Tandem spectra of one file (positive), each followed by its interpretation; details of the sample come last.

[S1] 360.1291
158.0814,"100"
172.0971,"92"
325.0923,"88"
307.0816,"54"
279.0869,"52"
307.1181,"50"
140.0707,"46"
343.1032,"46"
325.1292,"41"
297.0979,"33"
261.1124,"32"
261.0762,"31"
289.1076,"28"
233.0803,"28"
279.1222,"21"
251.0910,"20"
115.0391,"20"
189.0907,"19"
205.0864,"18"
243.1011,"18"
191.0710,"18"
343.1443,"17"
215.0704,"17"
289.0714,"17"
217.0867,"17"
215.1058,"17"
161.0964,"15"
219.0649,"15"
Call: Ion formula C15H22NO9+; adduct and structure open. Retention time: 1.9 min.
Assigned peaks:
m/z 115.0391 C5H7O3+
m/z 158.0814 C7H12NO3+
m/z 161.0964 C11H13O+
m/z 172.0971 C8H14NO3+
m/z 189.0907 C12H13O2+
m/z 191.0710 C11H11O3+
m/z 205.0864 C12H13O3+
m/z 215.0704 C13H11O3+
m/z 217.0867 C13H13O3+
m/z 219.0649 C12H11O4+
m/z 233.0803 C13H13O4+
m/z 251.0910 C13H15O5+
m/z 261.0762 C14H13O5+ (CH9NO4 lost)
m/z 279.0869 C14H15O6+ (CH7NO3 lost)
m/z 289.0714 C15H13O6+ (H9NO3 lost)
m/z 297.0979 C14H17O7+ (CH5NO2 lost)
m/z 307.0816 C15H15O7+ (2 H2O + NH3 lost)
m/z 325.0923 C15H17O8+ (H2O + NH3 lost)
m/z 343.1032 C15H19O9+ (NH3 lost)

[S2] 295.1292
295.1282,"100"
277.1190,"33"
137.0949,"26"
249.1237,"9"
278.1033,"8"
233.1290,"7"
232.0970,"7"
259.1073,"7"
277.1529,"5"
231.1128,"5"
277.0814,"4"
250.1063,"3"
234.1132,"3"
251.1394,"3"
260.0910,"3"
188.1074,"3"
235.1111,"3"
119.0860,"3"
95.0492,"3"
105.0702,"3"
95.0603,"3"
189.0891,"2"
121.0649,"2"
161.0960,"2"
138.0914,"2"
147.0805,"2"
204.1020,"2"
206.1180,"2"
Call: Ion formula C14H19N2O5+; adduct and structure open. Retention time: 1.9 min.
Assigned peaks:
m/z 95.0492 C6H7O+
m/z 95.0603 C5H7N2+
m/z 105.0702 C8H9+
m/z 119.0860 C9H11+
m/z 121.0649 C8H9O+
m/z 138.0914 C8H12NO+
m/z 147.0805 C10H11O+
m/z 161.0960 C11H13O+
m/z 188.1074 C12H14NO+
m/z 204.1020 C12H14NO2+ (C2H5NO3 lost)
m/z 206.1180 C12H16NO2+ (C2H3NO3 lost)
m/z 231.1128 C13H15N2O2+ (CH2O2 + H2O lost)
m/z 232.0970 C13H14NO3+ (CH5NO2 lost)
m/z 233.1290 C13H17N2O2+ (CH2O3 lost)
m/z 234.1132 C13H16NO3+ (CH3NO2 lost)
m/z 249.1237 C13H17N2O3+ (CH2O2 lost)
m/z 251.1394 C13H19N2O3+ (CO2 lost)
m/z 259.1073 C14H15N2O3+ (2 H2O lost)
m/z 277.1190 C14H17N2O4+ (H2O lost)
m/z 278.1033 C14H16NO5+ (NH3 lost)
m/z 295.1282 precursor

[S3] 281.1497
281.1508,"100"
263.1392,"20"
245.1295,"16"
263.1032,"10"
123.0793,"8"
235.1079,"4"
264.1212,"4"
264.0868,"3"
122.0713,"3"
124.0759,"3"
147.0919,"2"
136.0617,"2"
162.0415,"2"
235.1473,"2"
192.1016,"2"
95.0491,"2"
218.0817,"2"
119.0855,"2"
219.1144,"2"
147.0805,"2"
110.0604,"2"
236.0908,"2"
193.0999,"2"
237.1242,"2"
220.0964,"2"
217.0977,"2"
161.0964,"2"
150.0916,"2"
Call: Ion formula C14H21N2O4+; adduct and structure open. Retention time: 1.9 min.
Assigned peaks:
m/z 95.0491 C6H7O+
m/z 110.0604 C6H8NO+
m/z 119.0855 C9H11+
m/z 124.0759 C7H10NO+
m/z 147.0805 C10H11O+
m/z 147.0919 C9H11N2+
m/z 150.0916 C9H12NO+
m/z 161.0964 C11H13O+
m/z 192.1016 C11H14NO2+ (C3H7NO2 lost)
m/z 217.0977 C12H13N2O2+ (C2H8O2 lost)
m/z 218.0817 C12H12NO3+ (C2H9NO lost)
m/z 220.0964 C12H14NO3+ (C2H7NO lost)
m/z 235.1079 C12H15N2O3+ (C2H6O lost)
m/z 237.1242 C12H17N2O3+ (C2H4O lost)
m/z 245.1295 C14H17N2O2+ (2 H2O lost)
m/z 263.1392 C14H19N2O3+ (H2O lost)
m/z 281.1508 precursor

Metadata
Source given for the study: environmental samples
Instrument: Q Exactive
Study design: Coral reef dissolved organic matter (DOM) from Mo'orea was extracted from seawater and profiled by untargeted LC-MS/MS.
Material: seawater DOM (PPL extract)
Setting: coral reef, Mo'orea
Method: Q Exactive LC-MS/MS, PPL extract
Project: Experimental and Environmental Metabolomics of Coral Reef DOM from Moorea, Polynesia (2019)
